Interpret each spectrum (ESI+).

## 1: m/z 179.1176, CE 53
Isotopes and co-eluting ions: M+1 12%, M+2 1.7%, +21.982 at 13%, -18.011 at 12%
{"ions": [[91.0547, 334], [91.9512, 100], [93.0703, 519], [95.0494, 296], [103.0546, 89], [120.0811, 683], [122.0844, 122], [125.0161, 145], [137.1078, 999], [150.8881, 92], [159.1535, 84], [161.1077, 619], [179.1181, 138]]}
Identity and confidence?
The ion is C10H15N2O+. (p = 1.00). tR 66 s.
Fragment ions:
  91.0547: C7H7+
  93.0703: C7H9+
  95.0494: C6H7O+
  103.0546: C8H7+
  120.0811: C8H10N+
  137.1078: C8H13N2+
  161.1077: C10H13N2+
  179.1181: C10H15N2O+ (precursor)

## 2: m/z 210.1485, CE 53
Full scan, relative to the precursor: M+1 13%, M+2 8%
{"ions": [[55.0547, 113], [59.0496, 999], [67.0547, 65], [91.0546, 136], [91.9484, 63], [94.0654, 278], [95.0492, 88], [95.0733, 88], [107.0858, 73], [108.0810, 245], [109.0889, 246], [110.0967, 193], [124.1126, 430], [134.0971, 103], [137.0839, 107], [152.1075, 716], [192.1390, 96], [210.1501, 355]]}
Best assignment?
The ion is C12H20NO2+. (p = 0.99). tR 66 s.
Fragment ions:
  55.0547: C4H7+
  59.0496: C3H7O+
  67.0547: C5H7+
  91.0546: C7H7+
  94.0654: C6H8N+
  95.0492: C6H7O+
  107.0858: C8H11+
  108.0810: C7H10N+
  110.0967: C7H12N+
  124.1126: C8H14N+
  134.0971: C9H12N+
  137.0839: C8H11NO+•
  152.1075: C9H14NO+
  192.1390: C12H18NO+
  210.1501: C12H20NO2+ (precursor)

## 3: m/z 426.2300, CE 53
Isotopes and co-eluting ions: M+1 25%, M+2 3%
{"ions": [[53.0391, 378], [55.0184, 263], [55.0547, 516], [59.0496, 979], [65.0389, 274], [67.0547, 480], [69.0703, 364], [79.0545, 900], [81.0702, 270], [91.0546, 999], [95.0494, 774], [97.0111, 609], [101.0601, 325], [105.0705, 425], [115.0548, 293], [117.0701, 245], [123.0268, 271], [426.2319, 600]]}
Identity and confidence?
Level 4: C22H36NO5S+. tR 66 s.
Fragment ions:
  53.0391: C4H5+
  55.0184: C3H3O+
  55.0547: C4H7+
  59.0496: C3H7O+
  65.0389: C5H5+
  67.0547: C5H7+
  69.0703: C5H9+
  79.0545: C6H7+
  81.0702: C6H9+
  91.0546: C7H7+
  95.0494: C6H7O+
  97.0111: C5H5S+
  101.0601: C5H9O2+
  105.0705: C8H9+
  115.0548: C9H7+
  117.0701: C9H9+
  123.0268: C7H7S+
  426.2319: C22H36NO5S+ (precursor)

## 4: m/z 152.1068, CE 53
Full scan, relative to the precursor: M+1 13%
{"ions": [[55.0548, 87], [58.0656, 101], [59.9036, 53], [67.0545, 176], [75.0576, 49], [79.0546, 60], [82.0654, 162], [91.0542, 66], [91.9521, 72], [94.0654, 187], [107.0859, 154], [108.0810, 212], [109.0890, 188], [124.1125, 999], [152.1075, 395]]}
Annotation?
The ion is C9H14NO+. (p = 0.99). tR 66 s.
Fragment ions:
  55.0548: C4H7+
  58.0656: C3H8N+
  67.0545: C5H7+
  79.0546: C6H7+
  82.0654: C5H8N+
  91.0542: C7H7+
  94.0654: C6H8N+
  107.0859: C8H11+
  108.0810: C7H10N+
  124.1125: C8H14N+
  152.1075: C9H14NO+ (precursor)

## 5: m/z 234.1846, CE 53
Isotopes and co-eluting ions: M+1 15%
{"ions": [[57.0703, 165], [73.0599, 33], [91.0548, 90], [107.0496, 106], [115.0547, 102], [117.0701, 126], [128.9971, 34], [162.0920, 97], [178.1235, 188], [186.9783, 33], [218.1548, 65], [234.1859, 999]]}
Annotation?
Ion C15H24NO+, likely [M+H]+ of C15H23NO; structure open. (p = 0.84). tR 73 s.
Fragment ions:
  57.0703: C4H9+
  91.0548: C7H7+
  107.0496: C7H7O+
  115.0547: C9H7+
  117.0701: C9H9+
  162.0920: C10H12NO+
  178.1235: C11H16NO+
  218.1548: C14H20NO+
  234.1859: C15H24NO+ (precursor)
Possible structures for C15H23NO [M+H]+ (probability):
  2,6-ditert-butyl-4-methanimidoylphenol, CC(C)(C)c1cc(C=N)cc(C(C)(C)C)c1O: 0.23
  2,4-ditert-butyl-6-methanimidoylphenol, CC(C)(C)c1cc(C=N)c(O)c(C(C)(C)C)c1: 0.11
  none of these: 0.66

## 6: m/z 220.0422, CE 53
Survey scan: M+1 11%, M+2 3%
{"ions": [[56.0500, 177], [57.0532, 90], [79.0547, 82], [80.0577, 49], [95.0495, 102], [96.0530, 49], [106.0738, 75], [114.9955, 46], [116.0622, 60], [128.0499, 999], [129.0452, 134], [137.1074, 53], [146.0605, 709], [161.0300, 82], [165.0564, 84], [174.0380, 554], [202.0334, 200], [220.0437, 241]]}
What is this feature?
The ion is C11H10NO2S+. (p = 1.00). tR 73 s.
Fragment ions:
  56.0500: C3H6N+
  79.0547: C6H7+
  95.0495: C6H7O+
  128.0499: C9H6N+
  146.0605: C9H8NO+
  174.0380: C10H8NS+
  202.0334: C11H8NOS+
  220.0437: C11H10NO2S+ (precursor)

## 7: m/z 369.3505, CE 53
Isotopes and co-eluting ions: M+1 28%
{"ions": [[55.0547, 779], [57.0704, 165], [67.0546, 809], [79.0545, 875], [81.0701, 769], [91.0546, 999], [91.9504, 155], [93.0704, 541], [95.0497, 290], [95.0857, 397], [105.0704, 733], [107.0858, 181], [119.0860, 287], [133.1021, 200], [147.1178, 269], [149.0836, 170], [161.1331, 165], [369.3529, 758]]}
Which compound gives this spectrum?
The ion is C27H45+. (p = 0.98). tR 76 s.
Fragment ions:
  55.0547: C4H7+
  57.0704: C4H9+
  67.0546: C5H7+
  79.0545: C6H7+
  81.0701: C6H9+
  91.0546: C7H7+
  93.0704: C7H9+
  95.0857: C7H11+
  105.0704: C8H9+
  107.0858: C8H11+
  119.0860: C9H11+
  133.1021: C10H13+
  147.1178: C11H15+
  161.1331: C12H17+
  369.3529: C27H45+ (precursor)

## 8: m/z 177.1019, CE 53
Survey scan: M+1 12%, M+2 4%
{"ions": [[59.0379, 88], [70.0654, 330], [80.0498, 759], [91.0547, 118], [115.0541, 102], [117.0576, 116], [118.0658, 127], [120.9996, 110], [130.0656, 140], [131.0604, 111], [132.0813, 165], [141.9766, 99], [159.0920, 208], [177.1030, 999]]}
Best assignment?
Formula C10H12N2O, ion [M+H]+. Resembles N-Formylnornicotine (O=CN1CCCC1c1cccnc1) but not peak for peak; possibly an isomer. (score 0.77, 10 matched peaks). tR 77 s.
Fragment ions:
  70.0654: C4H8N+
  80.0498: C5H6N+
  91.0547: C7H7+
  115.0541: C9H7+
  117.0576: C8H7N+•
  118.0658: C8H8N+
  130.0656: C9H8N+
  131.0604: C8H7N2+
  132.0813: C9H10N+
  159.0920: C10H11N2+
  177.1030: C10H13N2O+ (precursor)

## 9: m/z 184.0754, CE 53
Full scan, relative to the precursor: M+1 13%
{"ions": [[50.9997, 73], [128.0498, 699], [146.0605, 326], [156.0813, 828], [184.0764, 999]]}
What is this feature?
The ion is C12H10NO+. (p = 1.00). tR 80 s.
Fragment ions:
  128.0498: C9H6N+
  146.0605: C9H8NO+
  156.0813: C11H10N+
  184.0764: C12H10NO+ (precursor)

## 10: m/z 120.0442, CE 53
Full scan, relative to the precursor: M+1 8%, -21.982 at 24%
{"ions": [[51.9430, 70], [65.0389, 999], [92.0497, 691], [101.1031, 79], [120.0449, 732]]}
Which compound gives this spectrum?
Ion C7H6NO+, likely [M+H]+ of C7H5NO; structure open. (p = 0.98). tR 80 s.
Fragment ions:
  65.0389: C5H5+
  92.0497: C6H6N+
  120.0449: C7H6NO+ (precursor)
Possible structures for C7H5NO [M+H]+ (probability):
  2-Hydroxybenzonitrile, N#Cc1ccccc1O: 0.48
  Benzoxazole, c1ccc2ocnc2c1: 0.14
  Anthranil, c1ccc2nocc2c1: 0.04
  none of these: 0.34

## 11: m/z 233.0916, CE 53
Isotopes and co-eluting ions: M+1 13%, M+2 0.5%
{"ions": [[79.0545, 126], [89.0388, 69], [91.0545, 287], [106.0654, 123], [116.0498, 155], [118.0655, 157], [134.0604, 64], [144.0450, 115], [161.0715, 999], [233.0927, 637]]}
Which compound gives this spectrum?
Ion C12H13N2O3+, likely [M+H]+ of C12H12N2O3; structure open. Class: Diazanaphthalenes. (p = 1.00). tR 83 s.
Fragment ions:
  79.0545: C6H7+
  89.0388: C7H5+
  91.0545: C7H7+
  106.0654: C7H8N+
  116.0498: C8H6N+
  118.0655: C8H8N+
  134.0604: C8H8NO+
  144.0450: C9H6NO+
  161.0715: C9H9N2O+
  233.0927: C12H13N2O3+ (precursor)
Possible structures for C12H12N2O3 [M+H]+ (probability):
  3-(8-methyl-4-oxoquinazolin-3-yl)propanoic acid, Cc1cccc2c(=O)n(CCC(=O)O)cnc12: 0.44
  3-(6-methyl-4-oxoquinazolin-3-yl)propanoic acid, Cc1ccc2ncn(CCC(=O)O)c(=O)c2c1: 0.06
  3-(5-methyl-4-oxoquinazolin-3-yl)propanoic acid, Cc1cccc2ncn(CCC(=O)O)c(=O)c12: 0.04
  none of these: 0.46

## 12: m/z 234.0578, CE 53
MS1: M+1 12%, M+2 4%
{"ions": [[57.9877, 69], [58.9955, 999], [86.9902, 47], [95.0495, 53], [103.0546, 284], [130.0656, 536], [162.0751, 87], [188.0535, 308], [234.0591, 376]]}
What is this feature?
Ion C12H12NO2S+, likely [M+H]+ of C12H11NO2S; structure open. (p = 0.97). tR 83 s.
Fragment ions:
  58.9955: C2H3S+
  86.9902: C3H3OS+
  95.0495: C6H7O+
  103.0546: C8H7+
  130.0656: C9H8N+
  188.0535: C11H10NS+
  234.0591: C12H12NO2S+ (precursor)
Possible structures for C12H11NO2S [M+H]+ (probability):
  O=C(O)C1CSC(C=Cc2ccccc2)=N1 (in silico): 0.11
  none of these: 0.89

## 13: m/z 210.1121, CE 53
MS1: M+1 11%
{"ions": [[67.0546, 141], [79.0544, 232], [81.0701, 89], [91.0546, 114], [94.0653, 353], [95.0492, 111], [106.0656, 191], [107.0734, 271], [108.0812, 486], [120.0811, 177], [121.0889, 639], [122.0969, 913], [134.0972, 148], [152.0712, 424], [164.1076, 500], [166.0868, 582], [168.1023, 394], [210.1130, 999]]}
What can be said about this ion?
Ion C11H16NO3+, likely [M+H]+ of C11H15NO3; structure open. Class: Carboxylic acids and derivatives. (p = 0.76). tR 83 s.
Fragment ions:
  67.0546: C5H7+
  79.0544: C6H7+
  81.0701: C6H9+
  91.0546: C7H7+
  94.0653: C6H8N+
  95.0492: C6H7O+
  106.0656: C7H8N+
  107.0734: C7H9N+•
  108.0812: C7H10N+
  120.0811: C8H10N+
  121.0889: C8H11N+•
  122.0969: C8H12N+
  134.0972: C9H12N+
  152.0712: C8H10NO2+
  164.1076: C10H14NO+
  166.0868: C9H12NO2+
  168.1023: C9H14NO2+
  210.1130: C11H16NO3+ (precursor)

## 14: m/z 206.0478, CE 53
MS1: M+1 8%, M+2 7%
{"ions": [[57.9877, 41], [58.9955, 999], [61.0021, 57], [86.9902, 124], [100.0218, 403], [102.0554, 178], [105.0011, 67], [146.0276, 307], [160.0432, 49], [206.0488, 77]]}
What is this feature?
Ion C7H12NO4S+, likely [M+H]+ of C7H11NO4S; structure open. (p = 0.99). tR 84 s.
Fragment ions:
  58.9955: C2H3S+
  86.9902: C3H3OS+
  100.0218: C4H6NS+
  102.0554: C4H8NO2+
  105.0011: C3H5O2S+
  146.0276: C5H8NO2S+
  160.0432: C6H10NO2S+
  206.0488: C7H12NO4S+ (precursor)
Possible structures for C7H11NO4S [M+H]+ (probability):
  COC(=O)C1(C)NC(C(=O)O)CS1 (in silico): 0.13
  COC(=O)C1CSC(CC(=O)O)N1: 0.05
  none of these: 0.82

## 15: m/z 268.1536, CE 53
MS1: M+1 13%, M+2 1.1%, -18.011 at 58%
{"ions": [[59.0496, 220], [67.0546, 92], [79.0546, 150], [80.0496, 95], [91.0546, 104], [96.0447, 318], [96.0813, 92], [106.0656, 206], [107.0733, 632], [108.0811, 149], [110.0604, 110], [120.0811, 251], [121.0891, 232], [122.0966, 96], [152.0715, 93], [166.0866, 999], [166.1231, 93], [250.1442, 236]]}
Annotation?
Ion formula probably C14H22NO4+. This ion alone may not settle the call. (p = 0.88). tR 84 s.
Fragment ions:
  59.0496: C3H7O+
  67.0546: C5H7+
  79.0546: C6H7+
  80.0496: C5H6N+
  91.0546: C7H7+
  96.0447: C5H6NO+
  96.0813: C6H10N+
  106.0656: C7H8N+
  107.0733: C7H9N+•
  108.0811: C7H10N+
  110.0604: C6H8NO+
  120.0811: C8H10N+
  121.0891: C8H11N+•
  122.0966: C8H12N+
  152.0715: C8H10NO2+
  166.0866: C9H12NO2+
  166.1231: C10H16NO+
  250.1442: C14H20NO3+

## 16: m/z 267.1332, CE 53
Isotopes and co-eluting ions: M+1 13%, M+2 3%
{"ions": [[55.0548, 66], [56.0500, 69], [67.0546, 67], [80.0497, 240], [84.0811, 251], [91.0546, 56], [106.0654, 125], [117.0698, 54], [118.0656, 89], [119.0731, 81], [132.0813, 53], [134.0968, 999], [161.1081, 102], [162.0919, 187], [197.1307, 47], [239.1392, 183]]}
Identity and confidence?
Ion C13H19N2O4+, likely [M+H]+ of C13H18N2O4; structure open. (p = 0.90). tR 86 s.
Fragment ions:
  55.0548: C4H7+
  56.0500: C3H6N+
  67.0546: C5H7+
  80.0497: C5H6N+
  84.0811: C5H10N+
  91.0546: C7H7+
  106.0654: C7H8N+
  117.0698: C9H9+
  118.0656: C8H8N+
  132.0813: C9H10N+
  134.0968: C9H12N+
  161.1081: C10H13N2+
  162.0919: C10H12NO+
  239.1392: C12H19N2O3+
Possible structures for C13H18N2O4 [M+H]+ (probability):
  CC(=O)NC(CCCCn1cccc1C=O)C(=O)O (in silico): 0.22
  none of these: 0.78

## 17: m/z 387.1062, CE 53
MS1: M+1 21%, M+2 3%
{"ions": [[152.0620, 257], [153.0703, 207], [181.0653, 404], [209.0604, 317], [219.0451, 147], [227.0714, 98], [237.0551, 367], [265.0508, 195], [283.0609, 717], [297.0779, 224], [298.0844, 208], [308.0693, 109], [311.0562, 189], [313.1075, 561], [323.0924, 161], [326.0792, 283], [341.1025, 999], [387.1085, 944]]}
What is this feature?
Ion C20H19O8+, likely [M+H]+ of C20H18O8; structure open. (p = 0.90). tR 87 s.
Fragment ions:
  152.0620: C12H8+•
  153.0703: C12H9+
  181.0653: C13H9O+
  209.0604: C14H9O2+
  227.0714: C14H11O3+
  237.0551: C15H9O3+
  265.0508: C16H9O4+
  283.0609: C16H11O5+
  298.0844: C17H14O5+•
  308.0693: C18H12O5+•
  311.0562: C17H11O6+
  313.1075: C18H17O5+
  323.0924: C19H15O5+
  326.0792: C18H14O6+•
  341.1025: C19H17O6+
  387.1085: C20H19O8+ (precursor)

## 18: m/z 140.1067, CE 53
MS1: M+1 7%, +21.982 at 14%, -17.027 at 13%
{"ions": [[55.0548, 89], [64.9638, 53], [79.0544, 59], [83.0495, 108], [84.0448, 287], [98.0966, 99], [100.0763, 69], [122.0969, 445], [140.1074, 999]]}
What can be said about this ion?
Ion C8H14NO+, likely [M+H]+ of C8H13NO; structure open. (p = 0.96). tR 87 s.
Fragment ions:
  55.0548: C4H7+
  79.0544: C6H7+
  83.0495: C5H7O+
  84.0448: C4H6NO+
  98.0966: C6H12N+
  100.0763: C5H10NO+
  122.0969: C8H12N+
  140.1074: C8H14NO+ (precursor)
Possible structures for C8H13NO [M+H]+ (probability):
  5-imino-3,3-dimethylcyclohexan-1-one, CC1(C)CC(=N)CC(=O)C1: 0.23
  CC1=NC(C)(C)CC(=O)C1 (in silico): 0.06
  4,4-dimethyl-3,5-dihydro-1H-azepin-2-one, CC1(C)CC=CNC(=O)C1: 0.03
  none of these: 0.68

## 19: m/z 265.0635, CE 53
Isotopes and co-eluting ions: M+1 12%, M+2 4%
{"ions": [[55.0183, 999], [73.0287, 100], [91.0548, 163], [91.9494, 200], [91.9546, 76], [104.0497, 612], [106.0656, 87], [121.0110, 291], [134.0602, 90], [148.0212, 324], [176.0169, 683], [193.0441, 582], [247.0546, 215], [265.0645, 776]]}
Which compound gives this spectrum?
Ion C12H13N2O3S+, likely [M+H]+ of C12H12N2O3S; structure open. (p = 0.93). tR 90 s.
Fragment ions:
  55.0183: C3H3O+
  73.0287: C3H5O2+
  91.0548: C7H7+
  104.0497: C7H6N+
  106.0656: C7H8N+
  121.0110: C7H5S+
  134.0602: C8H8NO+
  148.0212: C8H6NS+
  176.0169: C9H6NOS+
  193.0441: C9H9N2OS+
  247.0546: C12H11N2O2S+
  265.0645: C12H13N2O3S+ (precursor)

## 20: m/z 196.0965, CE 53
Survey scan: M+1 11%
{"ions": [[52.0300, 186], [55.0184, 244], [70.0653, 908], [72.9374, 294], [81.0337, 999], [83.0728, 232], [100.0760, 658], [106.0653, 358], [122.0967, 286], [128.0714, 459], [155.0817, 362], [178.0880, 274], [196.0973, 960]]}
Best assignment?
Ion C10H14NO3+, likely [M+H]+ of C10H13NO3; structure open. (p = 0.83). tR 90 s.
Fragment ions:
  55.0184: C3H3O+
  70.0653: C4H8N+
  81.0337: C5H5O+
  100.0760: C5H10NO+
  106.0653: C7H8N+
  122.0967: C8H12N+
  128.0714: C6H10NO2+
  196.0973: C10H14NO3+ (precursor)

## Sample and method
Source: Rattus norvegicus
MS platform: Thermo Q Exactive Orbitrap
Health: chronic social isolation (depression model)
Dose: 15 mg/kg/day
Time: 3 weeks treatment
Treatment: fluoxetine
Material: serum
Run details: group: Chronic social isolation
Study: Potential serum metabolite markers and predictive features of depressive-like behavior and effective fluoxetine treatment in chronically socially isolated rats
